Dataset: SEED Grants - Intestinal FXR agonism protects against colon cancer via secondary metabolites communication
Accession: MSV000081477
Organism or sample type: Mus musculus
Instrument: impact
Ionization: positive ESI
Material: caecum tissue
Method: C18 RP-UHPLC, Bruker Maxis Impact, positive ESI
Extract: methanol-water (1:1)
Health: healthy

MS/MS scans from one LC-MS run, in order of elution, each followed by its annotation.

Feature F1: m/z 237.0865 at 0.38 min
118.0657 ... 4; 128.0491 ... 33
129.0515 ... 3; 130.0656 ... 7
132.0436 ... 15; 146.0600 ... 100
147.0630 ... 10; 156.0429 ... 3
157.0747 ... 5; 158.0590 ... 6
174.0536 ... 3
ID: C11H13N2O4+; most likely C11H12N2O4 as [M+H]+. No structure assigned.
Peak assignments: 118.0657: C8H8N+ | 128.0491: C9H6N+ | 130.0656: C9H8N+ | 132.0436: C8H6NO+ | 146.0600: C9H8NO+ (C2H5NO3 lost) | 157.0747: C10H9N2+ (CH4O4 lost) | 158.0590: C10H8NO+ (CH5NO3 lost)
Possible structures for C11H12N2O4 [M+H]+ (probability): 3-(3-hydroxy-2-oxo-2,3-dihydro-1H-indol-3-yl)-alanine, NC(CC1(O)C(=O)Nc2ccccc21)C(=O)O, p=0.31 | O=C(O)C1CC2c3ccccc3N(O)C2(O)N1, p=0.11 | 2-amino-3-(3,4-dihydroxyindol-3-yl)propanoic acid, NC(CC1(O)C=Nc2cccc(O)c21)C(=O)O, p=0.04 | other, p=0.54

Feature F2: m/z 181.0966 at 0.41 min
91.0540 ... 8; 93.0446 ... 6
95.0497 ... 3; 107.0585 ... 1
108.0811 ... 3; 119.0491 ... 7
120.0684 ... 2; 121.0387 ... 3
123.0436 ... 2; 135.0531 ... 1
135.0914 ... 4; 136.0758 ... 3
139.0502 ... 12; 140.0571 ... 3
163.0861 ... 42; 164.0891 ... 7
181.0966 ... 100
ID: Ion formula C9H13N2O2+; adduct and structure open.
Peak assignments: 91.0540: C7H7+ (C2H6N2O2 lost) | 93.0446: C5H5N2+ (C4H8O2 lost) | 95.0497: C6H7O+ (C3H6N2O lost) | 108.0811: C7H10N+ (C2H3NO2 lost) | 119.0491: C8H7O+ (CH6N2O lost) | 121.0387: C6H5N2O+ (C3H8O lost) | 123.0436: C7H7O2+ (C2H6N2 lost) | 135.0914: C8H11N2+ (CH2O2 lost) | 136.0758: C8H10NO+ (CH3NO lost) | 139.0502: C6H7N2O2+ (C3H6 lost) | 163.0861: C9H11N2O+ (H2O lost) | 181.0966: precursor

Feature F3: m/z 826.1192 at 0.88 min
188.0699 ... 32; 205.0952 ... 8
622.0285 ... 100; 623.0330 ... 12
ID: Unassigned.

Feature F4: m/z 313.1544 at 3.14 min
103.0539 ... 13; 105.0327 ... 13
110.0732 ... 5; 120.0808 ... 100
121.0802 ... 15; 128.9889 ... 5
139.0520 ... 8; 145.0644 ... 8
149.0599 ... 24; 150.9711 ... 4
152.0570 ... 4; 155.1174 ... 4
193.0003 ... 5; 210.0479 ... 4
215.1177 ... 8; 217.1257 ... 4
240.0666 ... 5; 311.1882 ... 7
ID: C18H21N2O3+; most likely C18H20N2O3 as [M+H]+. No structure assigned. Likely class: Carboxylic acids and derivatives.
Peak assignments: 103.0539: C8H7+ | 105.0327: C7H5O+ | 120.0808: C8H10N+ | 145.0644: C10H9O+ | 149.0599: C9H9O2+ | 155.1174: C8H15N2O+ | 215.1177: C13H15N2O+ (C5H6O2 lost)
Possible structures for C18H20N2O3 [M+H]+ (probability): Phe-Phe, NC(Cc1ccccc1)C(=O)NC(Cc1ccccc1)C(=O)O, p=0.38 | other, p=0.62

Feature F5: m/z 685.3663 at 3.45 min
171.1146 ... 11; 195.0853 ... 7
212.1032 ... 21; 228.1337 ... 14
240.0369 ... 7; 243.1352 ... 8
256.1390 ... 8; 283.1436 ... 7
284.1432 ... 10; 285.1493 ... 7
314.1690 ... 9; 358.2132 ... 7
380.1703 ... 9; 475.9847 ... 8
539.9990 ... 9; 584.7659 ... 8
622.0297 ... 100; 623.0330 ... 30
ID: No annotation.

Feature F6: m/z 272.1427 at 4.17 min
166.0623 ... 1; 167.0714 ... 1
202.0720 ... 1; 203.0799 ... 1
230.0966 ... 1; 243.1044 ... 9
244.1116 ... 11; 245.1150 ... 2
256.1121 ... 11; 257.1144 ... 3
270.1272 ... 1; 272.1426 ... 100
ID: C20H18N+; most likely C20H17N as [M+H]+. No structure assigned.
Peak assignments: 230.0966: C17H12N+ (C3H6 lost) | 243.1044: C18H13N+• | 244.1116: C18H14N+ (C2H4 lost) | 256.1121: C19H14N+ (CH4 lost) | 272.1426: precursor
Possible structures for C20H17N [M+H]+ (probability): CCc1ccccc1-c1cccc2c1[nH]c1ccccc12 (in silico), p=0.05 | 9-(2-ethylphenyl)carbazole, CCc1ccccc1-n1c2ccccc2c2ccccc21, p=0.03 | CCc1cc(-c2ccccc2)cc2c1[nH]c1ccccc12 (in silico), p=0.03 | other, p=0.89

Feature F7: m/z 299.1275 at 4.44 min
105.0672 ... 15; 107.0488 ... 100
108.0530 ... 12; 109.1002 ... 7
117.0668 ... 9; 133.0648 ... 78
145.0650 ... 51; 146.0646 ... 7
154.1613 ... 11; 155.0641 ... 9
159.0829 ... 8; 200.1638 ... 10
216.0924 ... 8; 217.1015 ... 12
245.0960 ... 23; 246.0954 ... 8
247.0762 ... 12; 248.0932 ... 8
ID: Ion formula C18H19O4+; adduct and structure open.
Peak assignments: 107.0488: C7H7O+ | 109.1002: C8H13+ | 133.0648: C9H9O+ | 145.0650: C10H9O+ | 217.1015: C17H13+ (CH6O4 lost) | 245.0960: C18H13O+ (3 H2O lost)
Possible structures for C18H18O4 [M+H]+ (probability): Enterolactone, O=C1OCC(Cc2cccc(O)c2)C1Cc1cccc(O)c1, p=0.28 | 3,4-bis[(4-hydroxyphenyl)methyl]oxolan-2-one, O=C1OCC(Cc2ccc(O)cc2)C1Cc1ccc(O)cc1, p=0.04 | other, p=0.68

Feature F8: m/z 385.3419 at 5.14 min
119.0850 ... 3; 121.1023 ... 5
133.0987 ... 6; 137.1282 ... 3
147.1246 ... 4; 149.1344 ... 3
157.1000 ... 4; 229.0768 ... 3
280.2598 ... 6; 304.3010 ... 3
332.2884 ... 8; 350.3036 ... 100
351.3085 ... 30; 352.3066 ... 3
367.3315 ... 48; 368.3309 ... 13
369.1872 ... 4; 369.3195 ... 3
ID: Ion formula C22H45N2O3+; adduct and structure open.
Peak assignments: 157.1000: C12H13+ | 350.3036: C22H40NO2+ (H2O + NH3 lost) | 367.3315: C22H43N2O2+ (H2O lost)

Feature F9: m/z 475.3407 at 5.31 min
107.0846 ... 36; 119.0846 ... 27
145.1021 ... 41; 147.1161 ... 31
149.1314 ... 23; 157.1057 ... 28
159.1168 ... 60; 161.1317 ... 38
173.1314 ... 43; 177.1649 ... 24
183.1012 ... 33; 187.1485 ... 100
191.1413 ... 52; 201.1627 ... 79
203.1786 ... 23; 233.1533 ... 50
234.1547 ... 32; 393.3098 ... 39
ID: C29H47O5+; most likely C29H46O5 as [M+H]+. No structure assigned.
Peak assignments: 107.0846: C8H11+ | 119.0846: C9H11+ | 147.1161: C11H15+ | 149.1314: C11H17+ | 159.1168: C12H15+ | 161.1317: C12H17+ | 173.1314: C13H17+ | 183.1012: C10H15O3+ | 187.1485: C14H19+ | 201.1627: C15H21+ | 203.1786: C15H23+ | 233.1533: C15H21O2+

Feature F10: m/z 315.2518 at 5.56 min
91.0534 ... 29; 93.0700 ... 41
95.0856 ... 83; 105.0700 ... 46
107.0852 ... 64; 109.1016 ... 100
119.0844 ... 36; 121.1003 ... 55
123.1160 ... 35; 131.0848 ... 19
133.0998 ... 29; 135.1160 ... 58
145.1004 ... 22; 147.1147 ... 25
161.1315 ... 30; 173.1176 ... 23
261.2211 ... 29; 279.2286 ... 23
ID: C18H35O4+; most likely C18H34O4 as [M+H]+. No structure assigned.
Peak assignments: 91.0534: C7H7+ | 93.0700: C7H9+ | 95.0856: C7H11+ | 105.0700: C8H9+ | 107.0852: C8H11+ | 109.1016: C8H13+ | 119.0844: C9H11+ | 121.1003: C9H13+ | 123.1160: C9H15+ | 131.0848: C10H11+ | 133.0998: C10H13+ | 135.1160: C10H15+ | 145.1004: C11H13+ | 161.1315: C12H17+ | 173.1176: C9H17O3+ | 261.2211: C18H29O+ (3 H2O lost)

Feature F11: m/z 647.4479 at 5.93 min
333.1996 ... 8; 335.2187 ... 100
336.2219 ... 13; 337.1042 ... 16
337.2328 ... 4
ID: Ion formula C36H64NaO8+; adduct and structure open.
Peak assignments: 335.2187: C18H32NaO4+

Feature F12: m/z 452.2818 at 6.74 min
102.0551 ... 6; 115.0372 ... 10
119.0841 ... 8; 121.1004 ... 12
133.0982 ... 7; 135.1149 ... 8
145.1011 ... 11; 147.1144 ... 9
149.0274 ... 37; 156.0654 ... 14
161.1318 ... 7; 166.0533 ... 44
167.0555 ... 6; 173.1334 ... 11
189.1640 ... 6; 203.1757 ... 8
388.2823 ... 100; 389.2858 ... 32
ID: C25H42NO4S+; most likely C25H41NO4S as [M+H]+. No structure assigned. Likely class: Carboxylic acids and derivatives.
Peak assignments: 102.0551: C4H8NO2+ | 121.1004: C9H13+ | 145.1011: C11H13+ | 156.0654: C7H10NO3+ | 161.1318: C12H17+ | 166.0533: C5H12NO3S+ | 189.1640: C14H21+ | 388.2823: C24H38NO3+ (CH4OS lost)

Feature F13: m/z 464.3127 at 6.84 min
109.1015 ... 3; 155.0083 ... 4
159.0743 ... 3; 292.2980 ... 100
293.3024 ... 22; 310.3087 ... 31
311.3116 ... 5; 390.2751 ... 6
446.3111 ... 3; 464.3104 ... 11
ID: C23H47NO6P+; most likely C23H46NO6P as [M+H]+. No structure assigned. Likely class: Glycerophospholipids.
Peak assignments: 292.2980: C20H38N+ | 310.3087: C20H40NO+ | 390.2751: C20H41NO4P+ (C3H6O2 lost) | 464.3104: precursor
Possible structures for C23H46NO6P [M+H]+ (probability): CCCCCC=CCC=CCCCCCCCCNCCOP(=O)(O)OCC(O)CO (in silico), p=0.14 | other, p=0.86

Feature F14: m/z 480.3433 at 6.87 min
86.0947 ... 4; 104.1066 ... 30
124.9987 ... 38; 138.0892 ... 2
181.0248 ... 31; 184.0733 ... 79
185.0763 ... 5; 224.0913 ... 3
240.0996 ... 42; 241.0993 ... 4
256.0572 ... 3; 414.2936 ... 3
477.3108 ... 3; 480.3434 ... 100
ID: C24H51NO6P+; most likely C24H50NO6P as [M+H]+. No structure assigned. Likely class: Glycerophospholipids.
Peak assignments: 104.1066: C5H14NO+ | 124.9987: C2H6O4P+ | 181.0248: C5H10O5P+ | 184.0733: C5H15NO4P+ | 240.0996: C8H19NO5P+ | 241.0993: C12H18O3P+ | 480.3434: precursor

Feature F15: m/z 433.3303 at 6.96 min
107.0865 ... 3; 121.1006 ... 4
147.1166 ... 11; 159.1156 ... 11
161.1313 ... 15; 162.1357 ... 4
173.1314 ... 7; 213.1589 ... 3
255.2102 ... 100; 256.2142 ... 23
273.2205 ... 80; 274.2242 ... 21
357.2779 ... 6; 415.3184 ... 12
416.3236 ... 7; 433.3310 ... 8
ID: Ion formula C27H45O4+; adduct and structure open.
Peak assignments: 121.1006: C9H13+ | 147.1166: C11H15+ | 159.1156: C12H15+ | 161.1313: C12H17+ | 173.1314: C13H17+ | 255.2102: C19H27+ | 273.2205: C19H29O+ | 357.2779: C24H37O2+ (C3H8O2 lost) | 415.3184: C27H43O3+ (H2O lost) | 433.3310: precursor

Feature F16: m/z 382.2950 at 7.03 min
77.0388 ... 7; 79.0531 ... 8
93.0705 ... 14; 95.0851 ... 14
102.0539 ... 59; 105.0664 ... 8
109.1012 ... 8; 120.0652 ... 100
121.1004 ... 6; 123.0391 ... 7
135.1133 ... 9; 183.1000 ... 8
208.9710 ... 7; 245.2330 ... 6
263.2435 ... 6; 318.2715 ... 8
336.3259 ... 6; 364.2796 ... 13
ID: Ion formula C22H40NO4+; adduct and structure open. Likely class: Carboxylic acids and derivatives.
Peak assignments: 77.0388: C6H5+ | 79.0531: C6H7+ | 93.0705: C7H9+ | 95.0851: C7H11+ | 102.0539: C4H8NO2+ | 109.1012: C8H13+ | 120.0652: C4H10NO3+ | 121.1004: C9H13+

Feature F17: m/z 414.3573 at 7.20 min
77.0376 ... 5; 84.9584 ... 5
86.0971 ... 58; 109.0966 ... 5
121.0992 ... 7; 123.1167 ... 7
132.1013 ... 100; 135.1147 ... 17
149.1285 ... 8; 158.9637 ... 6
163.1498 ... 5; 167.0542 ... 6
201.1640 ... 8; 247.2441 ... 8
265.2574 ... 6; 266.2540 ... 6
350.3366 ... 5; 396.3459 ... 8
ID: Ion formula C24H48NO4+; adduct and structure open. Likely class: Carboxylic acids and derivatives.
Peak assignments: 77.0376: C6H5+ | 86.0971: C5H12N+ | 123.1167: C9H15+ | 132.1013: C6H14NO2+ | 201.1640: C15H21+ | 396.3459: C24H46NO3+ (H2O lost)

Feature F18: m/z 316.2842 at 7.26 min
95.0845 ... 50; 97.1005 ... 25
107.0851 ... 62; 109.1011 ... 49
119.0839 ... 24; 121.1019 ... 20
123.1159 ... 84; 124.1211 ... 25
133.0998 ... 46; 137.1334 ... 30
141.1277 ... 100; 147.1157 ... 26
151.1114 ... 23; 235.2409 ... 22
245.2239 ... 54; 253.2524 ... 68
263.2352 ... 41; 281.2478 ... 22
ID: C18H38NO3+; most likely C18H34O3 as [M+NH4]+. No structure assigned. Likely class: Fatty Acyls.
Peak assignments: 95.0845: C7H11+ | 97.1005: C7H13+ | 107.0851: C8H11+ | 109.1011: C8H13+ | 123.1159: C9H15+ | 133.0998: C10H13+ | 141.1277: C9H17O+ | 147.1157: C11H15+ | 151.1114: C10H15O+ | 235.2409: C17H31+ (CH7NO3 lost) | 253.2524: C17H33O+ (CH5NO2 lost) | 263.2352: C18H31O+ (2 H2O + NH3 lost) | 281.2478: C18H33O2+ (H2O + NH3 lost)
Possible structures for C18H34O3 [M+NH4]+ (probability): 10-Oxooctadecanoic acid, CCCCCCCCC(=O)CCCCCCCCC(=O)O, p=0.48 | 9-Oxooctadecanoic acid, CCCCCCCCCC(=O)CCCCCCCC(=O)O, p=0.03 | other, p=0.49

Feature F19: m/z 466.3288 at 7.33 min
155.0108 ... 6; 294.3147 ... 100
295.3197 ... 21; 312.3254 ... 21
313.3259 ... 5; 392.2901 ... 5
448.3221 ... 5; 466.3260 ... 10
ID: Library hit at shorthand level: LPE O-18:1 | C23H48NO6P | [M+H]+. (ether lysophosphatidylethanolamine).
Peak assignments: 155.0108: C3H8O5P+ | 294.3147: C20H40N+ | 312.3254: C20H42NO+ | 392.2901: C20H43NO4P+ (C3H6O2 lost) | 466.3260: precursor

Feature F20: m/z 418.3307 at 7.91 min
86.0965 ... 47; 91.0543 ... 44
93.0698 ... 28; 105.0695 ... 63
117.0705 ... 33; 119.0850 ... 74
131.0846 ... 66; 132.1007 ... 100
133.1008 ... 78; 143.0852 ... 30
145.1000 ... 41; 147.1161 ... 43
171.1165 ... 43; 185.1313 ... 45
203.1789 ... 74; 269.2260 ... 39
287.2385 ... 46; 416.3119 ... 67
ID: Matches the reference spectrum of FA 20:4 amide of leucine: C26H43NO3, ion [M+H]+.
Peak assignments: 86.0965: C5H12N+ | 91.0543: C7H7+ | 93.0698: C7H9+ | 105.0695: C8H9+ | 117.0705: C9H9+ | 119.0850: C9H11+ | 131.0846: C10H11+ | 132.1007: C6H14NO2+ | 133.1008: C10H13+ | 143.0852: C11H11+ | 145.1000: C11H13+ | 147.1161: C11H15+ | 171.1165: C13H15+ | 185.1313: C14H17+ | 203.1789: C15H23+ | 269.2260: C20H29+

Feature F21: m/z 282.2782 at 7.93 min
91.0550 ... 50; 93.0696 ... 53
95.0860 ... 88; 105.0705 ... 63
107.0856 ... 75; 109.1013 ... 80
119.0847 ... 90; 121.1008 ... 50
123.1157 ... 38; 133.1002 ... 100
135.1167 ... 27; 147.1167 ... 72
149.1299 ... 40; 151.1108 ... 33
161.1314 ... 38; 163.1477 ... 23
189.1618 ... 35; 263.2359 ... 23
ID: Ion formula C18H36NO+; adduct and structure open.
Peak assignments: 93.0696: C7H9+ | 95.0860: C7H11+ | 105.0705: C8H9+ | 107.0856: C8H11+ | 109.1013: C8H13+ | 119.0847: C9H11+ | 121.1008: C9H13+ | 123.1157: C9H15+ | 133.1002: C10H13+ | 135.1167: C10H15+ | 147.1167: C11H15+ | 151.1108: C10H15O+

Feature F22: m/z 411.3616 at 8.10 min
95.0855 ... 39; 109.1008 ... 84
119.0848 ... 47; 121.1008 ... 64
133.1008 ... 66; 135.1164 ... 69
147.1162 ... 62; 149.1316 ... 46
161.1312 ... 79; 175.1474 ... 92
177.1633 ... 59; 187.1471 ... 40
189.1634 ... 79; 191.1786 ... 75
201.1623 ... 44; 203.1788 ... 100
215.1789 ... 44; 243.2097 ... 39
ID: C29H47O+; most likely C29H46O as [M+H]+. No structure assigned.
Peak assignments: 95.0855: C7H11+ | 109.1008: C8H13+ | 119.0848: C9H11+ | 121.1008: C9H13+ | 133.1008: C10H13+ | 135.1164: C10H15+ | 147.1162: C11H15+ | 149.1316: C11H17+ | 161.1312: C12H17+ | 175.1474: C13H19+ | 177.1633: C13H21+ | 187.1471: C14H19+ | 189.1634: C14H21+ | 191.1786: C14H23+ | 201.1623: C15H21+ | 203.1788: C15H23+ | 215.1789: C16H23+ | 243.2097: C18H27+
Possible structures for C29H46O [M+H]+ (probability): CC1(C)CCC2CCC3(C)C(=CCC4C5(C)CCC(=O)C(C)(C)C5CCC43C)C2C1, p=0.29 | CC1CCC2(C)CCC3(C)C(=CCC4C5(C)CCC(=O)C(C)C5CCC43C)C2C1C, p=0.03 | other, p=0.68

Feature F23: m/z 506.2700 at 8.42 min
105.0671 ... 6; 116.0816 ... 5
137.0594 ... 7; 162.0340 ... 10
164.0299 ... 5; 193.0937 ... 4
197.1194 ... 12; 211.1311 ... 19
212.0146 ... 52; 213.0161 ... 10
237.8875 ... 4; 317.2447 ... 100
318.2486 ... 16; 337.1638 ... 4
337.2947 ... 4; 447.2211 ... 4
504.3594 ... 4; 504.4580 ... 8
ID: No confident match or formula.

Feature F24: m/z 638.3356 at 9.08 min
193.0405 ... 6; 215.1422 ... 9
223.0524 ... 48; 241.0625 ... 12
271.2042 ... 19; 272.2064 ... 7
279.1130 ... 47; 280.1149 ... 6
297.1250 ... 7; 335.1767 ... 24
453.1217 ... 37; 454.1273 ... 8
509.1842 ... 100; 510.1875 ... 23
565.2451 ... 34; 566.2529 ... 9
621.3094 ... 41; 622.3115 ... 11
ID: Ion formula C33H54NO7P2+; adduct and structure open.
Peak assignments: 215.1422: C15H19O+ | 241.0625: C11H14O4P+ | 271.2042: C19H27O+ | 279.1130: C15H20O3P+ | 297.1250: C15H22O4P+ | 335.1767: C19H28O3P+ | 453.1217: C21H27O7P2+ | 509.1842: C25H35O7P2+ | 565.2451: C29H43O7P2+ (C4H11N lost) | 621.3094: C33H51O7P2+ (NH3 lost)

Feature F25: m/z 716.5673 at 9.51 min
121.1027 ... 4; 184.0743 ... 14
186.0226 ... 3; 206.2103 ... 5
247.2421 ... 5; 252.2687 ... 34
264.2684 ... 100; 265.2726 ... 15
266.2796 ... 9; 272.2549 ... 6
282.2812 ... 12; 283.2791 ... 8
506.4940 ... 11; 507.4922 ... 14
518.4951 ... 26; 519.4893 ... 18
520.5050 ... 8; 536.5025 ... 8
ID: [M+H]+ of C40H77NO9. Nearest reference: HexCer 34:1;O3; the fit is partial. Belongs to hexosylceramide.
Peak assignments: 184.0743: C12H10NO+ | 252.2687: C17H34N+ | 264.2684: C18H34N+ | 506.4940: C33H64NO2+ | 536.5025: C34H66NO3+

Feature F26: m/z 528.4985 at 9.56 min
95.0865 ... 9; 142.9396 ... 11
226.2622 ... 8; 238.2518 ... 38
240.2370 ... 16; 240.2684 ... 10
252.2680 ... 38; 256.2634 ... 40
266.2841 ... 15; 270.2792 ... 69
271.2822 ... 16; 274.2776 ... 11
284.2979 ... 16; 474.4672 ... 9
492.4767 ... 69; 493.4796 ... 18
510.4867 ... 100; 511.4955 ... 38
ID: C32H66NO4+; most likely C32H65NO4 as [M+H]+. No structure assigned.
Peak assignments: 238.2518: C16H32N+ | 240.2684: C16H34N+ | 252.2680: C17H34N+ | 256.2634: C16H34NO+ | 266.2841: C18H36N+ | 270.2792: C17H36NO+ | 474.4672: C32H60NO+ (3 H2O lost) | 492.4767: C32H62NO2+ (2 H2O lost) | 510.4867: C32H64NO3+ (H2O lost)

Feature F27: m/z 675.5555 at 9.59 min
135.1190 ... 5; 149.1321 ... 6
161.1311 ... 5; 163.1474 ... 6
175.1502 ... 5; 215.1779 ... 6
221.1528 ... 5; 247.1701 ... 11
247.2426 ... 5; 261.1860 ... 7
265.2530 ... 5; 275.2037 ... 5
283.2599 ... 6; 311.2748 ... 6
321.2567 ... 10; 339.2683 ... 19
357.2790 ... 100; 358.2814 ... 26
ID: Ion formula C42H75O6+; adduct and structure open. Likely class: Steroids and steroid derivatives.
Peak assignments: 149.1321: C11H17+ | 161.1311: C12H17+ | 163.1474: C12H19+ | 215.1779: C16H23+ | 221.1528: C14H21O2+ | 265.2530: C18H33O+ | 321.2567: C24H33+ | 339.2683: C24H35O+ | 357.2790: C24H37O2+

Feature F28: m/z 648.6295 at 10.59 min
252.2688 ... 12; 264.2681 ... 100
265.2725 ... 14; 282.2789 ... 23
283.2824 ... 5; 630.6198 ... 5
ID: [M+H]+ of Cer 18:1;O2/24:1, C42H81NO3 (rule-based lipid annotation).
Peak assignments: 252.2688: C17H34N+ | 264.2681: C18H34N+ | 282.2789: C18H36NO+
